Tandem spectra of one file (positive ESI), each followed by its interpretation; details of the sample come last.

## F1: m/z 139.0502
strong (>30%): 121.0399 [C6H5N2O+]
medium (5-30%): 139.0504 [C6H7N2O2+ precursor] 56.9656
ID: Ion C6H7N2O2+, likely [M+H]+ of C6H6N2O2; structure open. (p = 0.98). tR 243 s. CE 35.
Candidates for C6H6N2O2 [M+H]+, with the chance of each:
0.49 Urocanic acid, O=C(O)C=Cc1cnc[nH]1
0.08 2-aminonicotinic acid, Nc1ncccc1C(=O)O
0.43 not listed

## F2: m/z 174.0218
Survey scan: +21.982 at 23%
strong (>30%): 174.0220 [C6H8NO3S+ precursor]
weak (<5%): 125.0473 [C6H7NO2+•] 110.0603 [C6H8NO+] 93.0579 [C6H7N+•] 128.1313 94.0659 [C6H8N+]
ID: Ion C6H8NO3S+, likely [M+H]+ of C6H7NO3S; structure open. (p = 0.98). tR 363 s. CE 35.
Candidates, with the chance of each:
0.10 6-methylpyridine-3-sulfonic acid, Cc1ccc(S(=O)(=O)O)cn1 as [M+H]+
0.08 Metanilic acid, Nc1cccc(S(=O)(=O)O)c1 as [M+H]+
0.06 Sulfanilic acid, Nc1ccc(S(=O)(=O)O)cc1 as [M+H]+
0.04 1-methylpyridin-1-ium-4-sulfonic acid, C[n+]1ccc(S(=O)(=O)O)cc1 as [M]+
0.72 not listed

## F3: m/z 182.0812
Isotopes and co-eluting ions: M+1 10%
strong (>30%): 124.0395 [C6H6NO2+] 182.0813 [C9H12NO3+ precursor]
medium (5-30%): 59.0499 [C3H7O+] 96.0449 [C5H6NO+]
ID: Ion C9H12NO3+, likely [M+H]+ of C9H11NO3; structure open. Class: Pyridines and derivatives. (p = 0.91). tR 319 s. CE 35.
Candidates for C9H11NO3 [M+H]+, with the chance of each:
0.19 2-methoxyethyl pyridine-2-carboxylate, COCCOC(=O)c1ccccn1
0.06 3-hydroxypropyl pyridine-2-carboxylate, O=C(OCCCO)c1ccccn1
0.75 not listed

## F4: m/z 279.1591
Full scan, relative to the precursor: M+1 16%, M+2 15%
strong (>30%): 149.0234 [C8H5O3+]
medium (5-30%): 121.0237 62.9825 57.0707 [C4H9+] 166.0533 66.9169 122.0674 206.0230
ID: The ion is C16H23O4+. Class: Benzene and substituted derivatives. (p = 0.98). tR 230 s. CE 35.
Candidates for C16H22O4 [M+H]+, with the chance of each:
0.30 O=C1CCC2(CC1)OOC1(O2)C2CC3CC(C2)CC1C3
0.21 Dibutyl phthalate, CCCCOC(=O)c1ccccc1C(=O)OCCCC
0.13 Diisobutyl phthalate, CC(C)COC(=O)c1ccccc1C(=O)OCC(C)C
0.36 not listed

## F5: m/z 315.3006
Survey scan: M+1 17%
strong (>30%): 315.3005 [C18H39N2O2+ precursor] 297.2903 [C18H37N2O+] 280.2635 [C18H34NO+]
medium (5-30%): 144.9276 95.0860 [C7H11+] 69.0707 [C5H9+] 81.0705 [C6H9+] 128.9541 302.8483 269.2382
ID: The ion is C18H39N2O2+. (p = 0.93). tR 255 s. CE 35.

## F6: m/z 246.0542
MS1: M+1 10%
strong (>30%): 246.0543 [C8H12N3O4S+ precursor] 200.0489 [C7H10N3O2S+]
medium (5-30%): 138.1026 [C7H12N3+] 95.0609 [C5H7N2+] 111.0557 [C5H7N2O+] 219.7618 152.0817 [C7H10N3O+]
weak (<5%): 97.0764 [C5H9N2+] 135.0791 88.0398 [C3H6NO2+]
ID: Formula C8H11N3O4S ([M+H]+), rings plus double bonds: 5. No structure assigned. tR 274 s. CE 35.

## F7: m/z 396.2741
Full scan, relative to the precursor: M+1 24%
strong (>30%): 167.1068 [C10H15O2+] 333.2060 [C20H29O4+] 287.2003 107.0859 [C8H11+]
medium (5-30%): 351.2165 305.2106 396.2738 [C22H38NO5+ precursor] 114.0917 315.1959 [C20H27O3+] 189.0914 [C12H13O2+]
ID: The ion is C22H38NO5+. (p = 0.95). tR 136 s. CE 35.

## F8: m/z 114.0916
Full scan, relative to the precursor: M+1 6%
strong (>30%): 114.0916 [C6H12NO+ precursor]
medium (5-30%): 79.0549 [C6H7+]
weak (<5%): 96.0812 [C6H10N+] 69.0706 [C5H9+] 97.0654 [C6H9O+] 72.0815 [C4H10N+] 68.0502 [C4H6N+] 71.0862 [C5H11+]
ID: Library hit: Caprolactam; C6H11NO; [M+H]+; O=C1CCCCCN1. Could also be Cyclohexanone oxime (ON=C1CCCCC1). Class: Lactams. Possibly an in-source product of F7. tR 135 s. CE 35.

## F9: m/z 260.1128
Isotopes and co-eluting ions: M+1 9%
strong (>30%): 260.1131 [C11H18NO6+ precursor]
medium (5-30%): 214.1077 [C10H16NO4+] 152.0708 [C8H10NO2+] 182.0814 [C9H12NO3+] 154.0863 [C8H12NO2+] 224.0918 [C11H14NO4+] 136.0760 [C8H10NO+] 160.0970 [C7H14NO3+] 164.0709 [C9H10NO2+]
weak (<5%): 200.0920 [C9H14NO4+]
ID: Ion C11H18NO6+, likely [M+H]+ of C11H17NO6; structure open. Class: Carboxylic acids and derivatives. (p = 0.97). tR 160 s. CE 35.

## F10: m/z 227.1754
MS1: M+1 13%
strong (>30%): 100.1126 [C6H14N+] 227.1752 [C12H23N2O2+ precursor]
medium (5-30%): 209.1649 [C12H21N2O+] 83.0862 [C6H11+]
weak (<5%): 55.0550 [C4H7+]
ID: The ion is C12H23N2O2+. (p = 1.00). tR 146 s. CE 35.

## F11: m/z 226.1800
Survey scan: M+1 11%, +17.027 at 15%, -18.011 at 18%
strong (>30%): 226.1798 [C13H24NO2+ precursor] 180.1747 [C12H22N+]
medium (5-30%): 81.0705 [C6H9+] 83.0861 [C6H11+] 163.1481 [C12H19+] 95.0860 [C7H11+] 107.0859 [C8H11+] 69.0706 [C5H9+] 97.1016 [C7H13+] 198.1855 [C12H24NO+]
ID: The ion is C13H24NO2+. (p = 1.00). tR 118 s. CE 35.

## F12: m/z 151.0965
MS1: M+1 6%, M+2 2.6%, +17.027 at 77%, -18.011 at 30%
strong (>30%): 89.0603 [C4H9O2+]
medium (5-30%): 107.0707 [C4H11O3+] 130.0864 151.0968 [C6H15O4+ precursor]
ID: The ion is C6H15O4+. Class: Organooxygen compounds. (p = 1.00). tR 142 s. CE 35.

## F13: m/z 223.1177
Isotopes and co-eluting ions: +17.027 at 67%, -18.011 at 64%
strong (>30%): 99.0445 [C5H7O2+]
medium (5-30%): 149.0235 73.0291 [C3H5O2+] 205.1074 [C9H17O5+] 89.0602 [C4H9O2+] 120.0813 55.0187 [C3H3O+] 117.0551 [C5H9O3+]
weak (<5%): 177.0548
ID: Ion C9H19O6+, likely [M+H]+ of C9H18O6; structure open. (p = 0.98). tR 244 s. CE 35.
Candidates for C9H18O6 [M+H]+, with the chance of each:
0.07 O=C(CCOCCOCCO)OCCO (in silico)
0.07 O=C(CCO)OCCOCCOCCO (in silico)
0.05 2-[1,1-bis(2-hydroxyethoxy)prop-1-en-2-yloxy]ethanol, CC(OCCO)=C(OCCO)OCCO
0.81 not listed

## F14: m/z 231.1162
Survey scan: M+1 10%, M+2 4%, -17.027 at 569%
strong (>30%): 72.0815 [C4H10N+] 86.0970 [C5H12N+]
medium (5-30%): 214.0897 [C10H16NO2S+] 158.0270 [C6H8NO2S+] 141.0004 83.0498 [C5H7O+] 221.1748 55.0551 [C4H7+] 213.1681 95.0496 [C6H7O+]
ID: The ion is C10H19N2O2S+. (p = 0.96). tR 133 s. CE 35.

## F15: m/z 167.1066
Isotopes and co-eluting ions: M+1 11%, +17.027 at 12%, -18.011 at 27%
strong (>30%): 107.0859 [C8H11+] 167.1067 [C10H15O2+ precursor] 109.0652 [C7H9O+] 149.0961 [C10H13O+] 121.1014 [C9H13+] 125.0963 [C8H13O+] 81.0706 [C6H9+]
medium (5-30%): 93.0705 [C7H9+] 123.0806 [C8H11O+] 131.0856 [C10H11+]
ID: The ion is C10H15O2+. (p = 1.00). tR 120 s. CE 35.

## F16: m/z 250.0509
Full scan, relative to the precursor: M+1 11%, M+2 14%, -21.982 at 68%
strong (>30%): 250.0510 [C7H17KNO4S+ precursor] 160.9668 [C3H6KO3S+]
medium (5-30%): 144.9273 200.0337 216.9413 224.2178 74.9142
ID: The ion is C7H17KNO4S+. This ion alone may not settle the call. (p = 0.98). tR 304 s. CE 35.

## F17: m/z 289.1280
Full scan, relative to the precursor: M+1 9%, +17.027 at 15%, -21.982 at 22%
strong (>30%): 83.0498 [C5H7O+] 289.1279 [C13H21O7+ precursor] 173.0445 [C7H9O5+] 155.0339 [C7H7O4+]
medium (5-30%): 213.0758 [C10H13O5+] 171.0652 [C8H11O4+] 113.0600 [C6H9O2+] 127.0391 [C6H7O3+] 243.1229 [C12H19O5+] 231.0860
ID: The ion is C13H21O7+. (p = 0.99). tR 138 s. CE 35.

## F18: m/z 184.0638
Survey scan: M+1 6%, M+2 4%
strong (>30%): 104.1074 [C5H14NO+] 184.0639 [C5H14NO4S+ precursor]
ID: The ion is C5H14NO4S+. Class: Organic sulfuric acids and derivatives. (p = 1.00). tR 439 s. CE 35.

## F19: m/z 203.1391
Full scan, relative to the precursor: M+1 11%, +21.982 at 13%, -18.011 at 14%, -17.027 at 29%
strong (>30%): 86.0970 [C5H12N+] 128.9537 161.0961
medium (5-30%): 132.1023 [C6H14NO2+] 157.1339 [C8H17N2O+] 99.0447 [C5H7O2+] 175.1119 127.0008 52.0161 59.0049
ID: Ion C9H19N2O3+, likely [M+H]+ of C9H18N2O3; structure open. Class: Carboxylic acids and derivatives. (p = 0.97). tR 212 s. CE 35.
Candidates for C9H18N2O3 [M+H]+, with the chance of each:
0.11 Ala-Ile, CCC(C)C(NC(=O)C(C)N)C(=O)O
0.06 Ala-Leu, CC(C)CC(NC(=O)C(C)N)C(=O)O
0.83 not listed

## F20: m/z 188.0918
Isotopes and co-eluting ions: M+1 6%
strong (>30%): 188.0918 [C8H14NO4+ precursor]
medium (5-30%): 152.0706 [C8H10NO2+] 140.0707 [C7H10NO2+] 110.0604 [C6H8NO+] 142.0863 [C7H12NO2+] 170.0811 [C8H12NO3+]
weak (<5%): 62.9825 114.0552 [C5H8NO2+] 165.0082 124.0759 [C7H10NO+]
ID: Ion C8H14NO4+, likely [M+H]+ of C8H13NO4; structure open. (p = 0.83). tR 416 s. CE 35.
Candidates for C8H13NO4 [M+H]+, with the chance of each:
0.48 COC1=C(N)CC(O)(CO)CC1=O
0.52 not listed

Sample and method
MS platform: Q Exactive
Material: marine particulate matter on filter
Method: HILIC positive mode DDA
Treatment: 13C7,15N-labelled homarine
Time: 24 hours
Dose: 90 nM
Setting: Puget Sound seawater, 8 m depth, summer
Latitude and longitude as deposited: 48.15 N, 123.01 W
Study: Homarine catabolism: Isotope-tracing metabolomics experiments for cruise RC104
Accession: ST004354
